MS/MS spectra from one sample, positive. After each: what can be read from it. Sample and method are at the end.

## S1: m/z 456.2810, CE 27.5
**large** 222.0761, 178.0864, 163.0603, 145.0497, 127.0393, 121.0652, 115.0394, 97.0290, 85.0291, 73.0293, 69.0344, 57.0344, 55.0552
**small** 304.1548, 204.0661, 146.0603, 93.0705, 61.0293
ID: Main product ions: 145.0497 C6H9O4+, 121.0652 C8H9O+, 85.0291 C4H5O2+, 73.0293 C3H5O2+. Composition C20H42NO10+; not identified further. Likely class: Fatty Acyls. (p = 1.00).

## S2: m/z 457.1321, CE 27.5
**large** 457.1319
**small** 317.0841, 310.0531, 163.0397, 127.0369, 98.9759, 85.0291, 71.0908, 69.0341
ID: Likely formula C18H26O12 ([M+Na]+, ion C18H26NaO12+). (p = 0.98).
Possible structures for C18H26O12 [M+Na]+ (probability): COc1cc(OC2OC(COC3OCC(O)(CO)C3O)C(O)C(O)C2O)ccc1O 0.30; COc1cc(OC2OC(CO)C(O)C(O)C2OC2OCC(O)(CO)C2O)ccc1O 0.04; something else 0.66

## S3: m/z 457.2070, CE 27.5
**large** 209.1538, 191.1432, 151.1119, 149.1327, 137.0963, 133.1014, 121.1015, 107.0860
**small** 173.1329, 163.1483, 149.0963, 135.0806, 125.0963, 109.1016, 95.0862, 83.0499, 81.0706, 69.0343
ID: Assigned ions: 209.1538 C13H21O2+, 191.1432 C13H19O+. Composition C22H33O10+; not identified further. (p = 0.95).

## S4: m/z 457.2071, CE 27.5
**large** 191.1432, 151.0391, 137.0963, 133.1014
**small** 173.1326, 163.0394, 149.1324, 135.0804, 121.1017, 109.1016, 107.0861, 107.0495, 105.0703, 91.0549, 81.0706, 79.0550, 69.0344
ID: Composition C22H33O10+; not identified further. Likely class: Fatty Acyls. (p = 0.98).

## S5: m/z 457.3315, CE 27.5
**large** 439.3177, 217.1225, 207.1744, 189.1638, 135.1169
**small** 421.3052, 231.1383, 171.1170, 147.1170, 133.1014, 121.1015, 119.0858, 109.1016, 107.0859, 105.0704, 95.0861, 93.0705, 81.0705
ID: Composition C29H45O4+; not identified further. (p = 1.00).

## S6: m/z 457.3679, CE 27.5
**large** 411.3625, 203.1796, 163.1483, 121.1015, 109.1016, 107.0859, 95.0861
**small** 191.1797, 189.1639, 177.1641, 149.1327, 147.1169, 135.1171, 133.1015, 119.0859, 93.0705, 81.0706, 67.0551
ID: Fragment formulas: 411.3625 C29H47O+, 163.1483 C12H19+, 107.0859 C8H11+, 95.0861 C7H11+. Likely formula C30H48O3 ([M+H]+, ion C30H49O3+). (p = 0.97).
Possible structures for C30H48O3 [M+H]+ (probability): Oleanolic acid, CC1(C)CCC2(C(=O)O)CCC3(C)C(=CCC4C5(C)CCC(O)C(C)(C)C5CCC43C)C2C1 0.30; Ursolic acid, CC1CCC2(C(=O)O)CCC3(C)C(=CCC4C5(C)CCC(O)C(C)(C)C5CCC43C)C2C1C 0.15; CC(C)=C1CCC2(C(=O)O)CCC3(C)C(CCC4C5(C)CCC(O)C(C)(C)C5CCC43C)C12 0.08; 28-oxoallobetulin, CC1(C)CCC23CCC4(C)C(CCC5C6(C)CCC(O)C(C)(C)C6CCC54C)C2C1OC3=O 0.04; Maprounic acid, CC1(C)CCC2(C(=O)O)CC=C3C(C)(CCC4C3(C)CCC3C(C)(C)C(O)CCC43C)C2C1 0.03; something else 0.40

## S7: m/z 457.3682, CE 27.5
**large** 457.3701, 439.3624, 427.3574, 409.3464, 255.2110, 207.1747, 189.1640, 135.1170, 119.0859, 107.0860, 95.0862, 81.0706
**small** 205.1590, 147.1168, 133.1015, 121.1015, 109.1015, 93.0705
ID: Fragment formulas: 409.3464 C29H45O+, 207.1747 C14H23O+, 107.0860 C8H11+, 95.0862 C7H11+. Composition C30H49O3+; not identified further. Likely class: Prenol lipids. (p = 1.00).

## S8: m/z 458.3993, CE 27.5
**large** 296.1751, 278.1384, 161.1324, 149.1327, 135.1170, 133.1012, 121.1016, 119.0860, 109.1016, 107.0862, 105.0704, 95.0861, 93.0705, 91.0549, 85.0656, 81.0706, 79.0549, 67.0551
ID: Composition C30H52NO2+; not identified further. (p = 1.00).

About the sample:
Organism listed for the study: Osmanthus fragrans
Mass spectrometer: Q Exactive
Dataset: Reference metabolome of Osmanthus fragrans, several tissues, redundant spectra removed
